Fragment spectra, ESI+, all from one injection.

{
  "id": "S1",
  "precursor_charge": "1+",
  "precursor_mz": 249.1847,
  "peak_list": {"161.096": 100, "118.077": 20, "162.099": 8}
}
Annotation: The ion is C16H25O2+. May be an in-source fragment. Estimated probability 0.98. Retention time: 615 s.

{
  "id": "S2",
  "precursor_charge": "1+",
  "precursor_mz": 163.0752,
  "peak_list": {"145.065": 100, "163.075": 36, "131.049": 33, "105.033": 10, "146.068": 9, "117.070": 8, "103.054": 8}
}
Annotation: The ion is C10H11O2+. Estimated probability 1.00. Retention time: 617 s.

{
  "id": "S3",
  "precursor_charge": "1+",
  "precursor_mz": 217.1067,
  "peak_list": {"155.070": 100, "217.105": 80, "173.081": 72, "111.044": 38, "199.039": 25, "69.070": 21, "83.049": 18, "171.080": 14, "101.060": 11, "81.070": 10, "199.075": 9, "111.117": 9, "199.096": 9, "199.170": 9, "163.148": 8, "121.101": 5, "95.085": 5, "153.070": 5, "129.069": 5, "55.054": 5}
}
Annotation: The ion is C10H17O5+. Estimated probability 0.93. Retention time: 619 s.

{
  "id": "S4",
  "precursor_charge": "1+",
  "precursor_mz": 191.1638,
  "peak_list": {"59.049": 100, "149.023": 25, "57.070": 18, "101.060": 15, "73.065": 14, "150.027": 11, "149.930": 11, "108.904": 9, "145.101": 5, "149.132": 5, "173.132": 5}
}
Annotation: Main product ions: 101.060 C5H9O2+, 73.065 C4H9O+, 59.049 C3H7O+, 57.070 C4H9+. C10H23O3+; most likely C10H22O3 as [M+H]+. No structure assigned. Estimated probability 0.95. Retention time: 620 s.
Ranked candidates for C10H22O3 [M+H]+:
1-(1-butoxypropan-2-yloxy)propan-2-ol, CCCCOCC(C)OCC(C)O (0.17)
3-(3-butoxypropoxy)propan-1-ol, CCCCOCCCOCCCO (in silico) (0.03)
none of these (0.80)

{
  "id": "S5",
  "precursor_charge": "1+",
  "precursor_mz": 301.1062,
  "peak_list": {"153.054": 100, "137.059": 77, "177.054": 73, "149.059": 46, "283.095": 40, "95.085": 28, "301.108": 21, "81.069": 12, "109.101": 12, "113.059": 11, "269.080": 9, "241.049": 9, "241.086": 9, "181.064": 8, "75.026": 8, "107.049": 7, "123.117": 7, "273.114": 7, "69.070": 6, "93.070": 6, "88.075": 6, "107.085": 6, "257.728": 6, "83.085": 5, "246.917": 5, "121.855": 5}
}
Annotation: C17H17O5+; most likely C17H16O5 as [M+H]+. No structure assigned. Estimated probability 0.96. Retention time: 622 s.
Ranked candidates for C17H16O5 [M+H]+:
Variabilin, COc1ccc2c(c1)OCC1(O)c3ccc(OC)cc3OC21 (0.19)
none of these (0.81)

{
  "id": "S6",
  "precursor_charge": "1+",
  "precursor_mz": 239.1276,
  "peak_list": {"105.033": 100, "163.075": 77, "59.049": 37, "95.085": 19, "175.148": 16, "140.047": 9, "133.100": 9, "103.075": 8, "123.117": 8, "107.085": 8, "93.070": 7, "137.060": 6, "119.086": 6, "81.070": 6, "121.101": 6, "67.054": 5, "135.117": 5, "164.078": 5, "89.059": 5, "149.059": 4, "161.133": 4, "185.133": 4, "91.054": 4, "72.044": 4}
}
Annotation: Peaks explained: 163.075 C10H11O2+, 133.100 C10H13+, 105.033 C7H5O+, 103.075 C5H11O2+, 95.085 C7H11+, 59.049 C3H7O+. C13H19O4+; most likely C13H18O4 as [M+H]+. No structure assigned. Estimated probability 0.94. Retention time: 624 s.
Ranked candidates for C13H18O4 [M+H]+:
2-[2-(2-methoxyethoxy)ethoxy]-1-phenylethanone, COCCOCCOCC(=O)c1ccccc1 (0.14)
1-(2-hydroxypropoxy)propan-2-yl benzoate, CC(O)COCC(C)OC(=O)c1ccccc1 (0.09)
none of these (0.77)

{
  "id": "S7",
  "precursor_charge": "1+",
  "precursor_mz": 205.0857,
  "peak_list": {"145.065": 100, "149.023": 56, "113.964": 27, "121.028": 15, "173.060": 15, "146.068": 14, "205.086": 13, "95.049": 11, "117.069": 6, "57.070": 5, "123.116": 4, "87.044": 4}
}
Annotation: Fragment formulas: 149.023 C8H5O3+, 145.065 C10H9O+. The ion is C12H13O3+. Estimated probability 0.91. Retention time: 625 s.

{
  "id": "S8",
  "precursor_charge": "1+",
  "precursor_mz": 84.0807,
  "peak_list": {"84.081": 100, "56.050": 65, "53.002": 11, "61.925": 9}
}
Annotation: C5H10N+; most likely C5H9N as [M+H]+. No structure assigned. Estimated probability 0.95. Retention time: 626 s.

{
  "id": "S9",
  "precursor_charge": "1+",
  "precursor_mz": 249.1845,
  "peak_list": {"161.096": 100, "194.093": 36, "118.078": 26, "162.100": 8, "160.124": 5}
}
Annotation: The ion is C16H25O2+. May be an in-source fragment. Estimated probability 0.98. Retention time: 626 s.

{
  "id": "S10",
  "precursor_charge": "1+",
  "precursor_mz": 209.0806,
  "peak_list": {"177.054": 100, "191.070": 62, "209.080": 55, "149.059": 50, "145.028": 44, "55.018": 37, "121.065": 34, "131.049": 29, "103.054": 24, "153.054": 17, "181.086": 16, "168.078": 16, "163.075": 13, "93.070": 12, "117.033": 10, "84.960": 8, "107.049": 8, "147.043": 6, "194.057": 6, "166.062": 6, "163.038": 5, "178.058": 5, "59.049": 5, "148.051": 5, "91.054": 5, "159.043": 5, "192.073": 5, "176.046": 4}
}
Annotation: Fragments: 191.070 C11H11O3+, 177.054 C10H9O3+, 149.059 C9H9O2+, 145.028 C9H5O2+. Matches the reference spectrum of Sinapaldehyde. Formula C11H12O4, ion [M+H]+, structure c1c(C=CC=O)cc(OC)c(O)c1OC. Regioisomers cannot be ruled out by MS2. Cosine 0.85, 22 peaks. Retention time: 629 s.

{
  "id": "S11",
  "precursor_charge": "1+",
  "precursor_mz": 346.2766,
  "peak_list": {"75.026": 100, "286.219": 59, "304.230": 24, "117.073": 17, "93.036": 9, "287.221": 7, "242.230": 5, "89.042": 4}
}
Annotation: Main product ions: 304.230 C16H34NO2S+, 286.219 C16H32NOS+, 117.073 C6H13S+, 75.026 C3H7S+. Ion C19H40NO2S+; neutral C19H39NO2S, RDBE 1; structure open. Retention time: 629 s.

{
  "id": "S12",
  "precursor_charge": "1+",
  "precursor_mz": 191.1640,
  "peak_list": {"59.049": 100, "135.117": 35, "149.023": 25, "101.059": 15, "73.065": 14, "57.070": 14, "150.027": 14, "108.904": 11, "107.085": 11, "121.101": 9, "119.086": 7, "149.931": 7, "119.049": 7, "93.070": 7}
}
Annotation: Peaks explained: 101.059 C5H9O2+, 73.065 C4H9O+, 59.049 C3H7O+. C10H23O3+; most likely C10H22O3 as [M+H]+. No structure assigned. Likely class: Organooxygen compounds. Estimated probability 0.92. Retention time: 631 s.
Ranked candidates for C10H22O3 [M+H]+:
1-(1-butoxypropan-2-yloxy)propan-2-ol, CCCCOCC(C)OCC(C)O (0.17)
3-(3-butoxypropoxy)propan-1-ol, CCCCOCCCOCCCO (in silico) (0.03)
none of these (0.80)

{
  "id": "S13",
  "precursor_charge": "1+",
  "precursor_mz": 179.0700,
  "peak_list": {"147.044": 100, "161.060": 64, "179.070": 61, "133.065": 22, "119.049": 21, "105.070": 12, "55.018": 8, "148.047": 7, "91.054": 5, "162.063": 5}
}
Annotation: [M+H]+ of Coniferyl aldehyde (C10H10O3); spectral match. C(=CC=O)c1ccc(O)c(OC)c1 A positional isomer or stereoisomer could give the same spectrum. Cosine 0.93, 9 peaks. Retention time: 634 s.

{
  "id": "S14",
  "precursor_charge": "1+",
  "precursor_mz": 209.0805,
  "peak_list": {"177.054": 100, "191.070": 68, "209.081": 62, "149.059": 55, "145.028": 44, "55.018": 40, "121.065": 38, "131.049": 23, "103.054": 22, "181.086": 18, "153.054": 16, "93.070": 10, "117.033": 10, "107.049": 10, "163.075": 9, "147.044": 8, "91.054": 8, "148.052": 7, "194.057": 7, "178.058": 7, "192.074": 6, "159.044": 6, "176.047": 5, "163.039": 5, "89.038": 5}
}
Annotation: Fragment formulas: 191.070 C11H11O3+, 177.054 C10H9O3+, 149.059 C9H9O2+, 145.028 C9H5O2+. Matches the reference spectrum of Sinapaldehyde. Formula C11H12O4, ion [M+H]+, structure COc1cc(C=CC=O)cc(OC)c1O. Regioisomers cannot be ruled out by MS2. Compound class: Phenols. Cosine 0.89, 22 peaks. Retention time: 639 s.

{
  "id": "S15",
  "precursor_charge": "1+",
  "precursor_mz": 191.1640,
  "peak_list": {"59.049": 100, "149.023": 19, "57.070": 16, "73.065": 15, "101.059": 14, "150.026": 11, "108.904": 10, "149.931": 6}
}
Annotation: C10H23O3+; most likely C10H22O3 as [M+H]+. No structure assigned. Likely class: Organooxygen compounds. Estimated probability 0.96. Retention time: 642 s.
Ranked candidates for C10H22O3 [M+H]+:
1-(1-butoxypropan-2-yloxy)propan-2-ol, CCCCOCC(C)OCC(C)O (0.17)
3-(3-butoxypropoxy)propan-1-ol, CCCCOCCCOCCCO (in silico) (0.03)
none of these (0.80)

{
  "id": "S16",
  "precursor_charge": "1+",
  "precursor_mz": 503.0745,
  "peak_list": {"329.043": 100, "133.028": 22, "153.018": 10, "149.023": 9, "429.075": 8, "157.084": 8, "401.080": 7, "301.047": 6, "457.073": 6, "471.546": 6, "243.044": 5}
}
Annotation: Unknown. Retention time: 644 s.

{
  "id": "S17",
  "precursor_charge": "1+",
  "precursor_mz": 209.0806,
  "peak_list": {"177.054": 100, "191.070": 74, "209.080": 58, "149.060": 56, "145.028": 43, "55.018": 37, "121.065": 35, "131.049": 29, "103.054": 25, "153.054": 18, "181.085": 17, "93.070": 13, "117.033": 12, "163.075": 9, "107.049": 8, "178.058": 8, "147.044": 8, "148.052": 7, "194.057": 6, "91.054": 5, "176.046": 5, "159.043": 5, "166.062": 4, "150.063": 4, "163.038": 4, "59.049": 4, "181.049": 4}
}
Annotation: Sinapaldehyde, C11H12O4, [M+H]+, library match (level 2). SMILES C(=O)C=Cc1cc(OC)c(O)c(OC)c1 Isomers are not excluded. Class: Phenols. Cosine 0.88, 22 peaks. Retention time: 649 s.

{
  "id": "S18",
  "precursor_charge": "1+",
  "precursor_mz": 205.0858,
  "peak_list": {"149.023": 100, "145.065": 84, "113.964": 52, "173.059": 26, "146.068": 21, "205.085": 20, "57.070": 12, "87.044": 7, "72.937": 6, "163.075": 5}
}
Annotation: The ion is C12H13O3+. Estimated probability 1.00. Retention time: 653 s.

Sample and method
Listed for the study as a whole: Aspergillaceae sp., Meruliaceae sp.
Mass spectrometer: Q Exactive Plus
Material: unwetted wood shavings
Extract: 50/50 methanol/water
Data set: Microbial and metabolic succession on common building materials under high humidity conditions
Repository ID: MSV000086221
